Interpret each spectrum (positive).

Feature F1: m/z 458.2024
89.060:458 [C4H9O2+]
99.044:401 [C5H7O2+]
109.065:228 [C7H9O+]
133.086:338 [C6H13O3+]
299.128:285 [C18H19O4+ loss of C3H13NO6]
313.144:330 [C19H21O4+ loss of C2H11NO6]
317.139:305 [C18H21O5+ loss of C3H11NO5]
331.154:384 [C19H23O5+ loss of C2H9NO5]
341.138:352 [C20H21O5+ loss of CH11NO5]
345.134:292 [C19H21O6+ loss of C2H11NO4]
359.149:699 [C20H23O6+ loss of CH9NO4]
363.144:301 [C19H23O7+ loss of C2H9NO3]
377.122:326
377.160:647 [C20H25O7+ loss of CH7NO3]
387.144:488 [C21H23O7+ loss of H9NO3]
395.170:326 [C20H27O8+ loss of CH5NO2]
405.155:1000 [C21H25O8+ loss of 2 H2O + NH3]
423.169:984
Result: Likely formula C21H28O10 ([M+NH4]+, ion C21H32NO10+). It comes off at 5.0 min.

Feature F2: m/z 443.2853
81.070:206 [C6H9+]
87.044:161 [C4H7O2+]
89.060:1000 [C4H9O2+]
95.049:104 [C6H7O+]
99.081:417 [C6H11O+]
109.065:113 [C7H9O+]
123.080:100 [C8H11O+]
133.086:745 [C6H13O3+]
143.107:168 [C8H15O2+]
177.112:118 [C8H17O4+]
344.158:130
362.131:128
362.169:143
390.126:111
390.167:176
408.135:134
408.180:225
426.146:100
Result: Likely formula C20H42O10 ([M+H]+, ion C20H43O10+). It comes off at 5.0 min.

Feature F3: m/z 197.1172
91.054:48 [C7H7+ loss of C4H10O3]
93.070:117 [C7H9+ loss of C4H8O3]
95.049:38 [C6H7O+ loss of C5H10O2]
95.086:20 [C7H11+ loss of C4H6O3]
105.070:69 [C8H9+ loss of C3H8O3]
107.086:359 [C8H11+ loss of C3H6O3]
109.065:35 [C7H9O+ loss of C4H8O2]
109.101:45 [C8H13+ loss of C3H4O3]
119.086:55 [C9H11+ loss of C2H6O3]
121.065:45 [C8H9O+ loss of C3H8O2]
133.101:357 [C10H13+ loss of CH2O2 + H2O]
135.117:563 [C10H15+ loss of CH2O3]
137.060:28 [C8H9O2+ loss of C3H8O]
137.096:57 [C9H13O+ loss of C2H4O2]
151.112:58 [C10H15O+ loss of CH2O2]
161.096:304 [C11H13O+ loss of 2 H2O]
179.107:1000 [C11H15O2+ loss of H2O]
197.117:942 [C11H17O3+ (precursor)]
Result: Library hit: Loliolide; C11H16O3; [M+H]+; CC1(C)CC(O)CC2(C)OC(=O)C=C12. No standard was run, so an isomer is possible. It comes off at 5.0 min.

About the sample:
Source given for the study: environmental samples
MS platform: Q Exactive
Study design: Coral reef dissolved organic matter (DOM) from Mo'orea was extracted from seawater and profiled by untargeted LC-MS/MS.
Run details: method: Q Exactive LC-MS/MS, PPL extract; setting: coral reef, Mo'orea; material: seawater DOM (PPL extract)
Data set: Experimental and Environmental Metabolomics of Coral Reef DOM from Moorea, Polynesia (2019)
